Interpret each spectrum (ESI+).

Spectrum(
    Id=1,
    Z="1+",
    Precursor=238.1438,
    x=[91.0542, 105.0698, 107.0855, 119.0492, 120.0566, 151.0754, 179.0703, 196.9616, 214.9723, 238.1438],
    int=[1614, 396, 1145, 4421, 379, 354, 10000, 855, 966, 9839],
    ion=["C7H7+ loss of C6H13NO3", "", "C8H11+ loss of C5H9NO3", "C8H7O+ loss of C5H13NO2", "", "", "C10H11O3+ loss of C3H9N", "", "", "precursor"]
)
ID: Ion formula C13H20NO3+; adduct and structure open. Confidence 1.00. It comes off at 67 s.

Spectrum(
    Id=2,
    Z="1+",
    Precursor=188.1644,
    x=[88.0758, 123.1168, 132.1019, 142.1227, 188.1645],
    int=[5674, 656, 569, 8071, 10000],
    ion=["C4H10NO+ loss of C6H12O", "C9H15+ loss of CH7NO2", "C6H14NO2+ loss of C4H8", "C8H16NO+ loss of C2H6O", "precursor"]
)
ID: Ion formula C10H22NO2+; adduct and structure open. Confidence 1.00. It comes off at 200 s.

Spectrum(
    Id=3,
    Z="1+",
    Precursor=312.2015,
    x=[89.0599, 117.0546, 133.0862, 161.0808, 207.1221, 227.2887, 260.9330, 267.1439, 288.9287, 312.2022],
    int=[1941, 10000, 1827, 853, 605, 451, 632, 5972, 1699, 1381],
    ion=["C4H9O2+", "C5H9O3+ loss of C8H21NO4", "C6H13O3+ loss of C7H17NO4", "C7H13O4+ loss of C6H17NO3", "C9H19O5+ loss of C4H11NO2", "", "", "C11H23O7+ loss of C2H7N", "", "precursor"]
)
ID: Ion C13H30NO7+, likely [M+NH4]+ of C13H26O7; structure open. Confidence 0.90. It comes off at 204 s.
Candidates for C13H26O7 [M+NH4]+, with the chance of each: CCOCCOCCOCCOCCOCC(=O)OC (8%) | CCOC(=O)CCOCCOCCOCCOCCO (7%) | something else (85%)

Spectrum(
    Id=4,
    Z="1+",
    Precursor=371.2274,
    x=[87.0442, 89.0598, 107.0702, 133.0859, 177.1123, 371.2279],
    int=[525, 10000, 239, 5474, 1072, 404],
    ion=["C4H7O2+", "C4H9O2+", "", "C6H13O3+", "C8H17O4+ loss of C8H18O5", "precursor"]
)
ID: Ion formula C16H35O9+; adduct and structure open. Likely class: Organooxygen compounds. Confidence 0.99. It comes off at 217 s.

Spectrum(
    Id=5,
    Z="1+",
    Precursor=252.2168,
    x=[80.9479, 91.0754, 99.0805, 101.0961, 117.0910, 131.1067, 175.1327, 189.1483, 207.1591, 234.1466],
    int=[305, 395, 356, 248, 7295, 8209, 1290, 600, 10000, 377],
    ion=["", "", "", "", "C6H13O2+ loss of C6H17NO2", "C7H15O2+ loss of C5H15NO2", "C9H19O3+ loss of C3H11NO", "C10H21O3+ loss of C2H9NO", "C10H23O4+ loss of C2H7N", ""]
)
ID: Ion C12H30NO4+, likely [M+NH4]+ of C12H26O4; structure open. Confidence 0.92. It comes off at 270 s.

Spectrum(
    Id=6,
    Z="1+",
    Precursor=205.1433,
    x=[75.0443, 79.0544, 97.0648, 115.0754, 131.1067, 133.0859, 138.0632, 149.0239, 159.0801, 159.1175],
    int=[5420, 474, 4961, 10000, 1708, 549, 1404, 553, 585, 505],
    ion=["C3H7O2+ loss of C7H14O2", "C6H7+ loss of C4H14O4", "C6H9O+ loss of C4H12O3", "C6H11O2+ loss of C4H10O2", "C7H15O2+ loss of C3H6O2", "C6H13O3+ loss of C4H8O", "", "", "", ""]
)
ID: Ion C10H21O4+, likely [M+H]+ of C10H20O4; structure open. Confidence 0.94. It comes off at 280 s.

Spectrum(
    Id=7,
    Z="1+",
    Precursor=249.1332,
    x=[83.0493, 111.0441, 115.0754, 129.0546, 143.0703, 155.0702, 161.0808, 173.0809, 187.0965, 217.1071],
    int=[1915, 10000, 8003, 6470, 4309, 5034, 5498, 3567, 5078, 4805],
    ion=["C5H7O+ loss of C6H14O5", "C6H7O2+ loss of C5H14O4", "C6H11O2+ loss of C5H10O4", "C6H9O3+ loss of C5H12O3", "C7H11O3+ loss of C4H10O3", "C8H11O3+ loss of C3H10O3", "C7H13O4+ loss of C4H8O2", "C8H13O4+ loss of C3H8O2", "C9H15O4+ loss of C2H6O2", "C10H17O5+ loss of CH4O"]
)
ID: Ion C11H21O6+, likely [M+H]+ of C11H20O6; structure open. Confidence 0.99. It comes off at 290 s.
Candidates for C11H20O6 [M+H]+, with the chance of each: 6-O-[2-(2-hydroxyethoxy)ethyl] 1-O-methyl hexanedioate, COC(=O)CCCCC(=O)OCCOCCO (in silico) (13%) | O=C(O)CCCCCC(=O)OCCOCCO (in silico) (4%) | something else (83%)

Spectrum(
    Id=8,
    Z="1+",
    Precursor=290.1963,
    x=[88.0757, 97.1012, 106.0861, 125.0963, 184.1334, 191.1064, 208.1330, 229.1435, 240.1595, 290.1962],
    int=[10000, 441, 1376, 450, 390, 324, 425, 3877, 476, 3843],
    ion=["C4H10NO+", "C7H13+ loss of C7H15NO5", "C4H12NO2+ loss of C10H16O3", "C8H13O+ loss of C6H15NO4", "", "", "C12H18NO2+ loss of C2H10O3", "C12H21O4+ loss of C2H7NO", "C13H22NO3+ loss of CH6O2", "precursor"]
)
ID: Ion C14H28NO5+, likely [M+H]+ of C14H27NO5; structure open. Confidence 0.96. It comes off at 312 s.
Candidates for C14H27NO5 [M+H]+, with the chance of each: O=C(O)CCCCCCCCC(=O)OCCNCCO (in silico) (11%) | something else (89%)

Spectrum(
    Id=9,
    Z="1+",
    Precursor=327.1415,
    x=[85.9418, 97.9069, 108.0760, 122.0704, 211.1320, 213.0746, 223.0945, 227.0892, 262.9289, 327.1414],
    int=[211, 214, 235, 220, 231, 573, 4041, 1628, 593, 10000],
    ion=["", "", "", "", "C12H19O3+ loss of C2H5NaO4", "", "C10H16NaO4+ loss of C4H8O3", "C9H16NaO5+ loss of C5H8O2", "", "precursor"]
)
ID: Ion C14H24NaO7+, likely [M+Na]+ of C14H24O7; structure open. Confidence 0.94. It comes off at 426 s.
Candidates for C14H24O7 [M+Na]+, with the chance of each: CCOC(=O)CC(C)OC(=O)CC(C)OC(=O)CC(C)O (23%) | 6-[4-(4-hydroxybutanoyloxy)butanoyloxy]hexanoic acid, O=C(O)CCCCCOC(=O)CCCOC(=O)CCCO (3%) | something else (74%)

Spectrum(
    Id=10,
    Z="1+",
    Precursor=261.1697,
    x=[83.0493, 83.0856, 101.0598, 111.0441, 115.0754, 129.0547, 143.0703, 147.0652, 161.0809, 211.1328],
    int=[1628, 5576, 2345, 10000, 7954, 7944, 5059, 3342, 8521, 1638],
    ion=["C5H7O+ loss of C8H18O4", "C6H11+ loss of C7H14O5", "C5H9O2+ loss of C8H16O3", "C6H7O2+ loss of C7H18O3", "C6H11O2+ loss of C7H14O3", "C6H9O3+ loss of C7H16O2", "C7H11O3+ loss of C6H14O2", "C6H11O4+ loss of C7H14O", "C7H13O4+ loss of C6H12O", "C12H19O3+ loss of CH6O2"]
)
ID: Ion C13H25O5+, likely [M+H]+ of C13H24O5; structure open. Confidence 0.97. It comes off at 435 s.
Candidates for C13H24O5 [M+H]+, with the chance of each: 6-O-(6-hydroxyhexyl) 1-O-methyl hexanedioate, COC(=O)CCCCC(=O)OCCCCCCO (45%) | O=C(O)CCCCCC(=O)OCCCCCCO (in silico) (6%) | something else (49%)

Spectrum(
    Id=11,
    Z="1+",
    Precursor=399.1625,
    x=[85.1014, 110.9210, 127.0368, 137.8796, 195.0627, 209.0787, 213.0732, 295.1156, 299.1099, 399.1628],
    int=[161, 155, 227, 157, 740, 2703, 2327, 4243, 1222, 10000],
    ion=["", "", "C4H8NaO3+", "", "C8H12NaO4+", "C9H14NaO4+ loss of C8H14O5", "C8H14NaO5+ loss of C9H14O4", "C13H20NaO6+ loss of C4H8O3", "C12H20NaO7+ loss of C5H8O2", "precursor"]
)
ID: Ion C17H28NaO9+, likely [M+Na]+ of C17H28O9; structure open. Confidence 0.99. It comes off at 452 s.
Candidates for C17H28O9 [M+Na]+, with the chance of each: COC(=O)CC(C)OC(=O)CC(C)OC(=O)CC(C)OC(=O)CC(C)O (in silico) (20%) | something else (80%)

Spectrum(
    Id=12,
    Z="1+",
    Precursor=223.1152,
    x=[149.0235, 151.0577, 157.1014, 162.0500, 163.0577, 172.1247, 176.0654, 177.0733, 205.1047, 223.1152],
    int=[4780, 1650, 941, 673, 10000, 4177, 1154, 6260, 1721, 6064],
    ion=["", "C9H11S+ loss of C4H8O", "C12H13+ loss of CH6OS", "", "C10H11S+ loss of C3H8O", "C13H16+•", "C11H12S+•", "C11H13S+ loss of C2H6O", "C13H17S+ loss of H2O", "precursor"]
)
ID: Ion C13H19OS+, likely [M+H]+ of C13H18OS; structure open. Confidence 0.91. It comes off at 480 s.

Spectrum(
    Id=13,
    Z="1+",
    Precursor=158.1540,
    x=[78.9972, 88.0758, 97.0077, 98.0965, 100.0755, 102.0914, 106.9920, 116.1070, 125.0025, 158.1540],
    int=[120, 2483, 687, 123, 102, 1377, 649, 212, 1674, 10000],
    ion=["", "C4H10NO+ loss of C5H10", "", "C6H12N+ loss of C3H8O", "C5H10NO+ loss of C4H10", "C5H12NO+ loss of C4H8", "", "C6H14NO+ loss of C3H6", "", "precursor"]
)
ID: Ion C9H20NO+, likely [M+H]+ of C9H19NO; structure open. Confidence 0.95. It comes off at 483 s.
Candidates for C9H19NO [M+H]+, with the chance of each: Nonanamide, CCCCCCCCC(N)=O (30%) | something else (70%)

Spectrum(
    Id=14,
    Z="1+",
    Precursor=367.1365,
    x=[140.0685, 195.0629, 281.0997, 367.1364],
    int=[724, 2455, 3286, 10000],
    ion=["", "C8H12NaO4+ loss of C8H12O4", "C12H18NaO6+ loss of C4H6O2", "precursor"]
)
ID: Ion formula C16H24NaO8+; adduct and structure open. Confidence 0.99. It comes off at 489 s.

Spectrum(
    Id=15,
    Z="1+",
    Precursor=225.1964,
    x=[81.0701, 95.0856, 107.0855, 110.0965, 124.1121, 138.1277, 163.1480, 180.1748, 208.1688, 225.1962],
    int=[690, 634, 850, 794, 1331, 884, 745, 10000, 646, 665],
    ion=["C6H9+ loss of C7H16N2O", "C7H11+ loss of C6H14N2O", "C8H11+ loss of C5H14N2O", "C7H12N+ loss of C6H13NO", "C8H14N+ loss of C5H11NO", "C9H16N+ loss of C4H9NO", "C12H19+ loss of CH6N2O", "C12H22N+ loss of CH3NO", "C13H22NO+ loss of NH3", "precursor"]
)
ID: Ion C13H25N2O+, likely [M+H]+ of C13H24N2O; structure open. Confidence 0.72. It comes off at 496 s.

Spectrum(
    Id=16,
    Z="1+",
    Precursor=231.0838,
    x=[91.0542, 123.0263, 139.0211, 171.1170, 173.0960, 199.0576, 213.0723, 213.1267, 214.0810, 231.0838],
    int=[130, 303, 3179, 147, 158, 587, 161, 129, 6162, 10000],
    ion=["", "C7H7S+ loss of C7H8O", "C7H7OS+ loss of C7H8", "", "", "C13H11S+ loss of CH4O", "", "", "C14H14S+•", "precursor"]
)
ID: Ion formula C14H15OS+; adduct and structure open. Confidence 0.99. It comes off at 540 s.

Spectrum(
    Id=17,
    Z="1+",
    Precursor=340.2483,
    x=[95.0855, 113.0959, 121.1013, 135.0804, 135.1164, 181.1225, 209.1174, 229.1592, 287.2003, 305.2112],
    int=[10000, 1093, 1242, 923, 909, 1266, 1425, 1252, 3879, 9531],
    ion=["C7H11+", "C7H13O+", "C9H13+", "C9H11O+", "C10H15+", "C11H17O2+ loss of C8H17NO2", "C12H17O3+ loss of C7H17NO", "C16H21O+ loss of C3H13NO3", "C19H27O2+ loss of 2 H2O + NH3", "C19H29O3+ loss of H2O + NH3"]
)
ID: Ion formula C19H34NO4+; adduct and structure open. Confidence 1.00. It comes off at 567 s.

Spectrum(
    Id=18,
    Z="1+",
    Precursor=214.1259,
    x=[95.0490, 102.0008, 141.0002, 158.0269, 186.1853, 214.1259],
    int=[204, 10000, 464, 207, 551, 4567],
    ion=["", "C3H4NOS+ loss of C8H16", "", "", "", "precursor"]
)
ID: C11H19NOS, seen as [M+H]+; assigned to Octhilinone, CCCCCCCCn1sccc1=O. Confidence 0.93. It comes off at 569 s.
Candidates for C11H19NOS [M+H]+, with the chance of each: Octhilinone, CCCCCCCCn1sccc1=O (93%) | something else (7%)

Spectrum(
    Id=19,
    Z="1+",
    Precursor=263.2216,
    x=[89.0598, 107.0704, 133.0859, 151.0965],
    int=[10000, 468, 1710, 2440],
    ion=["", "C4H11O3+ loss of C10H20O", "", "C6H15O4+ loss of C8H16"]
)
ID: Ion formula C14H31O4+; adduct and structure open. Likely class: Organooxygen compounds. Confidence 1.00. It comes off at 574 s.

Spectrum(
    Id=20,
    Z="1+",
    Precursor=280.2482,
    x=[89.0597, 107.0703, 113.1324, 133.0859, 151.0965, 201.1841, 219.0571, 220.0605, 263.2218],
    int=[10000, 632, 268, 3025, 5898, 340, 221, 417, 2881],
    ion=["", "C4H11O3+ loss of C10H23NO", "", "", "C6H15O4+ loss of C8H19N", "", "", "", "C14H31O4+ loss of NH3"]
)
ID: Ion C14H34NO4+, likely [M+NH4]+ of C14H30O4; structure open. Confidence 0.98. It comes off at 574 s.
Candidates for C14H30O4 [M+NH4]+, with the chance of each: 2-[2-(2-octoxyethoxy)ethoxy]ethanol, CCCCCCCCOCCOCCOCCO (43%) | something else (57%)

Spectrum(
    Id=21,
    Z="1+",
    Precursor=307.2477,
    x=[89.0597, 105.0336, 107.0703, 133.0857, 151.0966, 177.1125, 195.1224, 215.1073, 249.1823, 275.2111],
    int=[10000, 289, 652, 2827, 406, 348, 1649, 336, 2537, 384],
    ion=["C4H9O2+", "", "C4H11O3+", "C6H13O3+ loss of C10H22O2", "C6H15O4+ loss of C10H20O", "", "C8H19O5+ loss of C8H16", "", "", ""]
)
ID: Ion C16H35O5+, likely [M+H]+ of C16H34O5; structure open. Confidence 0.99. It comes off at 576 s.
Candidates for C16H34O5 [M+H]+, with the chance of each: CCCCCCCCOCCOCCOCCOCCO (39%) | something else (61%)

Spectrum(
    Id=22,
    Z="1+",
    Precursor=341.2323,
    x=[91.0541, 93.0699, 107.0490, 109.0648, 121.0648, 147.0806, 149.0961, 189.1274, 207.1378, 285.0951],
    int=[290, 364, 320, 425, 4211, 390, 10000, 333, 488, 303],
    ion=["", "", "", "C7H9O+", "C8H9O+", "", "C10H13O+ loss of C9H20O4", "", "C13H19O2+ loss of C6H14O3", ""]
)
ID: Ion formula probably C19H33O5+. Confidence 0.69. It comes off at 587 s.

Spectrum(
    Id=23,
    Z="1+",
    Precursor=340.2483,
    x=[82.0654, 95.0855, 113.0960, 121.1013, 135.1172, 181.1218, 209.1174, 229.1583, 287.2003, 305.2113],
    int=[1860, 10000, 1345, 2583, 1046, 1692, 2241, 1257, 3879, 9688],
    ion=["", "C7H11+", "C7H13O+", "C9H13+", "C10H15+", "C11H17O2+ loss of C8H17NO2", "C12H17O3+ loss of C7H17NO", "C16H21O+ loss of C3H13NO3", "C19H27O2+ loss of 2 H2O + NH3", "C19H29O3+ loss of H2O + NH3"]
)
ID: Ion formula C19H34NO4+; adduct and structure open. Confidence 1.00. It comes off at 589 s.

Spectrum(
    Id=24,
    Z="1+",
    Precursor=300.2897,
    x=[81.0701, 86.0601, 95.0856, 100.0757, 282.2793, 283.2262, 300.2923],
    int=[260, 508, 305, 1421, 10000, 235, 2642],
    ion=["C6H9+", "", "C7H11+", "", "C18H36NO+ loss of H2O", "", "precursor"]
)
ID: [M+H]+ of C18H37NO2. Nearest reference: SPB 18:1;O2; the fit is partial. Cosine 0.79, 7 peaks. It comes off at 592 s.

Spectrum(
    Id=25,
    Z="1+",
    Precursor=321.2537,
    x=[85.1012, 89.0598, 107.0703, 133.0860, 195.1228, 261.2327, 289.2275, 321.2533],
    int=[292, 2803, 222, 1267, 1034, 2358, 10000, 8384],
    ion=["", "", "", "", "", "C17H29N2+ loss of C2H4O2", "C18H29N2O+ loss of CH4O", "precursor"]
)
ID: Ion C19H33N2O2+, likely [M+H]+ of C19H32N2O2; structure open. Confidence 0.95. It comes off at 600 s.

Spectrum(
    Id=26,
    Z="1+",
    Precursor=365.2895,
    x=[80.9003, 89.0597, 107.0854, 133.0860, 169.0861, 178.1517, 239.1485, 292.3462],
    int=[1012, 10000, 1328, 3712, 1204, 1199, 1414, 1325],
    ion=["", "C4H9O2+", "C8H11+", "C6H13O3+", "C9H13O3+ loss of C10H28O3", "", "C10H23O6+ loss of C9H18", ""]
)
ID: Ion C19H41O6+, likely [M+H]+ of C19H40O6; structure open. Confidence 0.94. It comes off at 605 s.
Candidates for C19H40O6 [M+H]+, with the chance of each: 3,6,9,12,15-Pentaoxatetracosan-1-ol, CCCCCCCCCOCCOCCOCCOCCOCCO (44%) | CCCCCC(C)CCOCCOCCOCCOCCOCCO (6%) | CCCCCCC(C)COCCOCCOCCOCCOCCO (4%) | CC(C)CCCCCCOCCOCCOCCOCCOCCO (4%) | CCC(C)CCCCCOCCOCCOCCOCCOCCO (3%) | something else (39%)

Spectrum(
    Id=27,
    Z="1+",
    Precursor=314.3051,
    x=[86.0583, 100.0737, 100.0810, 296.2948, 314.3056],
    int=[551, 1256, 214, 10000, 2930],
    ion=["", "", "", "C19H38NO+ loss of H2O", "precursor"]
)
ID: Ion C19H40NO2+, likely [M+H]+ of C19H39NO2; structure open. Confidence 0.90. It comes off at 606 s.

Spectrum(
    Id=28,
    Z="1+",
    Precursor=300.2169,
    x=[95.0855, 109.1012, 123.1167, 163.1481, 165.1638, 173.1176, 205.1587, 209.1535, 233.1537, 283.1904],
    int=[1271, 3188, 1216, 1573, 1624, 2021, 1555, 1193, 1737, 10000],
    ion=["C7H11+", "C8H13+ loss of C8H17NO4", "C9H15+ loss of C7H15NO4", "C12H19+ loss of C4H11NO4", "C12H21+ loss of C4H9NO4", "C9H17O3+ loss of C7H13NO", "C14H21O+ loss of C2H9NO3", "C13H21O2+ loss of C3H9NO2", "C15H21O2+ loss of CH9NO2", "C16H27O4+ loss of NH3"]
)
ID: Ion formula C16H30NO4+; adduct and structure open. Confidence 1.00. It comes off at 609 s.

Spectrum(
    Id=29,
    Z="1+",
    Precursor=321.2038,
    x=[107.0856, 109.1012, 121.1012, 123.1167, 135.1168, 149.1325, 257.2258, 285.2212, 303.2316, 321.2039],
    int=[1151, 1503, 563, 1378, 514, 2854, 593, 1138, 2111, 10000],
    ion=["C8H11+", "C8H13+", "C9H13+", "C9H15+ loss of C8H15NaO4", "C10H15+ loss of C7H15NaO4", "C11H17+ loss of C6H13NaO4", "", "", "", "precursor"]
)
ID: Ion formula C17H30NaO4+; adduct and structure open. Another ion of the same compound would help confirm this. Confidence 0.91. It comes off at 616 s.

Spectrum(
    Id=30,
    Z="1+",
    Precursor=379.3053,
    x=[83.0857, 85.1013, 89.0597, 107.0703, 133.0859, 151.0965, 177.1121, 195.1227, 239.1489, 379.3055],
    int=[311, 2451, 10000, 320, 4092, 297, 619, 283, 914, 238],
    ion=["C6H11+", "C6H13+", "C4H9O2+", "", "C6H13O3+", "C6H15O4+", "C8H17O4+", "C8H19O5+ loss of C12H24O", "C10H23O6+ loss of C10H20", "precursor"]
)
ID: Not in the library, but it fragments like Laureth-5 (CCCCCCCCCCCCOCCOCCOCCOCCOCCO) offset by -28.0313 = -C2H4. Ion C20H43O6+, neutral C20H42O6. Probably C2H4 fewer (chain two carbons shorter); the site is not known. The formula is firmer than the structure. It comes off at 622 s.

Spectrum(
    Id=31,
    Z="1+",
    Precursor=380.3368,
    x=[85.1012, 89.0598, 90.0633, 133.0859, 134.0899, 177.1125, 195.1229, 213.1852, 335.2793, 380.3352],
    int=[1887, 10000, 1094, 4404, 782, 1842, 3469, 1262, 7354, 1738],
    ion=["C6H13+", "", "", "", "", "", "C8H19O5+ loss of C12H27N", "", "C18H39O5+ loss of C2H7N", "precursor"]
)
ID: [M+NH4]+ of C20H42O5: 3,6,9,12-Tetraoxatetracosan-1-ol, CCCCCCCCCCCCOCCOCCOCCOCCO, or an isomer much like it. Confidence 0.90. It comes off at 624 s.
Candidates for C20H42O5 [M+NH4]+, with the chance of each: 3,6,9,12-Tetraoxatetracosan-1-ol, CCCCCCCCCCCCOCCOCCOCCOCCO (28%) | something else (72%)

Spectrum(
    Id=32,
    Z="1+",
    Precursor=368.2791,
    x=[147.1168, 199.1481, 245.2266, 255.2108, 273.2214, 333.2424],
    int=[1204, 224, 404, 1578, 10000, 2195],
    ion=["C11H15+", "", "C18H29+ loss of C3H9NO4", "C19H27+ loss of C2H11NO4", "C19H29O+ loss of C2H9NO3", "C21H33O3+ loss of H2O + NH3"]
)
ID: Ion formula C21H38NO4+; adduct and structure open. Confidence 1.00. It comes off at 625 s.

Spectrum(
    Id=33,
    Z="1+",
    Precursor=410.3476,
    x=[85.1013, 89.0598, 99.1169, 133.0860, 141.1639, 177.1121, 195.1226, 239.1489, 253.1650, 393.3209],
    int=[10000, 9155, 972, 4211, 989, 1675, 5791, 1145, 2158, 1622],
    ion=["C6H13+", "", "C7H15+", "", "C10H21+", "", "C8H19O5+", "C10H23O6+ loss of C11H25N", "C11H25O6+ loss of C10H23N", "C21H45O6+ loss of NH3"]
)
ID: Ion C21H48NO6+, likely [M+NH4]+ of C21H44O6; structure open. Confidence 0.98. It comes off at 636 s.
Candidates for C21H44O6 [M+NH4]+, with the chance of each: 2-[2-[2-[2-(2-undecoxyethoxy)ethoxy]ethoxy]ethoxy]ethanol, CCCCCCCCCCCOCCOCCOCCOCCOCCO (11%) | CCCCCCCCCCOCC(C)OCCOCCOCCOCCO (in silico) (6%) | CCCCCCCCCCOCCCOCCOCCOCCOCCO (in silico) (5%) | something else (78%)

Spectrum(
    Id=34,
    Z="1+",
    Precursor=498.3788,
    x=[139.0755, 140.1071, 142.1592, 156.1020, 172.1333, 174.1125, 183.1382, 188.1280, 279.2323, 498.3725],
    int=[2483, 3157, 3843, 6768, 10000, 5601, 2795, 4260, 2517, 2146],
    ion=["C8H11O2+", "C8H14NO+", "C9H20N+", "C8H14NO2+", "C9H18NO2+", "C8H16NO3+", "C11H19O2+", "C9H18NO3+", "C18H31O2+", ""]
)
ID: Ion formula C28H52NO6+; adduct and structure open. Likely class: Fatty Acyls. Confidence 0.98. It comes off at 647 s.

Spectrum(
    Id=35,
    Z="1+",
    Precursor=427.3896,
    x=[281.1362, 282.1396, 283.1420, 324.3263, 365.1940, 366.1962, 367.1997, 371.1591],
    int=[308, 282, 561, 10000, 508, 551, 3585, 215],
    ion=["", "", "", "C21H42NO+ loss of C4H9NO2", "", "", "", ""]
)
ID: Ion formula C25H51N2O3+; adduct and structure open. Confidence 0.93. It comes off at 648 s.
Candidates for C25H50N2O3 [M+H]+, with the chance of each: carboxymethyl-dimethyl-[3-(octadecanoylamino)propyl]azanium, CCCCCCCCCCCCCCCCCC(=O)NCCC[N+](C)(C)CC(=O)[O-] (29%) | something else (71%)

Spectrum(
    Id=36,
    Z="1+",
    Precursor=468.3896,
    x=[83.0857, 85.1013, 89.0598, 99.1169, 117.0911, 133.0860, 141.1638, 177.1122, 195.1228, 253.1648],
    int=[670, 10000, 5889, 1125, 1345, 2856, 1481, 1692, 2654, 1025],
    ion=["C6H11+", "C6H13+", "", "C7H15+", "C6H13O2+", "", "C10H21+", "", "C8H19O5+", "C11H25O6+"]
)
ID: Ion C24H54NO7+, likely [M+NH4]+ of C24H50O7; structure open. Confidence 0.99. It comes off at 652 s.
Candidates for C24H50O7 [M+NH4]+, with the chance of each: CCCCCCCCCCOCC(C)OCC(C)OCCOCCOCCOCCO (in silico) (15%) | something else (85%)

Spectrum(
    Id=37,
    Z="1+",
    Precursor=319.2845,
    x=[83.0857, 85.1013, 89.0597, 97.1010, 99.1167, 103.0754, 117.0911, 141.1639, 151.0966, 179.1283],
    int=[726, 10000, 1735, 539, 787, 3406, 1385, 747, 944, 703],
    ion=["C6H11+", "C6H13+", "", "C7H13+", "C7H15+", "C5H11O2+", "C6H13O2+", "C10H21+ loss of C8H18O4", "C6H15O4+ loss of C12H24", "C8H19O4+ loss of C10H20"]
)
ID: Ion C18H39O4+, likely [M+H]+ of C18H38O4; structure open. Likely class: Organooxygen compounds. Confidence 0.96. It comes off at 653 s.
Candidates for C18H38O4 [M+H]+, with the chance of each: Triethylene Glycol Monododecyl Ether, CCCCCCCCCCCCOCCOCCOCCO (18%) | 2-[2-[2-(3-methylundecoxy)ethoxy]ethoxy]ethanol, CCCCCCCCC(C)CCOCCOCCOCCO (4%) | something else (78%)

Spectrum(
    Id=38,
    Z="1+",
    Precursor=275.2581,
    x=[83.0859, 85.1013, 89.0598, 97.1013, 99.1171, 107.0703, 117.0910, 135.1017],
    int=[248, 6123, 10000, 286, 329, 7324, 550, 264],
    ion=["", "C6H13+ loss of C10H22O3", "", "", "", "C4H11O3+ loss of C12H24", "C6H13O2+ loss of C10H22O", ""]
)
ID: Ion C16H35O3+, likely [M+H]+ of C16H34O3; structure open. Likely class: Organooxygen compounds. Confidence 0.99. It comes off at 657 s.
Candidates for C16H34O3 [M+H]+, with the chance of each: 2-(2-dodecoxyethoxy)ethanol, CCCCCCCCCCCCOCCOCCO (55%) | something else (45%)

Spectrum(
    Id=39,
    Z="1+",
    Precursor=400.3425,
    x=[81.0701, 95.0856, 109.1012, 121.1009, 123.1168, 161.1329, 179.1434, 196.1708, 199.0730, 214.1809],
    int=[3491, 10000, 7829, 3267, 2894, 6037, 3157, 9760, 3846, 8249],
    ion=["C6H9+", "C7H11+", "C8H13+", "C9H13+", "C9H15+", "C12H17+", "C12H19O+", "", "", "C12H24NO2+ loss of C11H22O2"]
)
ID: Ion formula C23H46NO4+; adduct and structure open. Confidence 0.97. It comes off at 666 s.

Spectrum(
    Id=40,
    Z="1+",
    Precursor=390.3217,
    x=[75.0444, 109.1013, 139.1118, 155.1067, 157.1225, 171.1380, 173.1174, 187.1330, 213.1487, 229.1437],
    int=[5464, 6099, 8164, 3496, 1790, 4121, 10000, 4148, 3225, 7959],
    ion=["C3H7O2+", "C8H13+", "C9H15O+", "C9H15O2+", "C9H17O2+", "C10H19O2+", "C9H17O3+", "C10H19O3+", "C12H21O3+ loss of C9H23NO2", ""]
)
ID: Ion formula probably C21H44NO5+. Confidence 0.67. It comes off at 679 s.

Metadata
Source given for the study: environmental samples
Mass spectrometer: Q Exactive
Run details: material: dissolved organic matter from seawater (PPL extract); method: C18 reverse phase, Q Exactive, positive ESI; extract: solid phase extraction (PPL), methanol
Data set: Lab ETNP 2017 and 2018
Tags: DOM, marine metabolomes
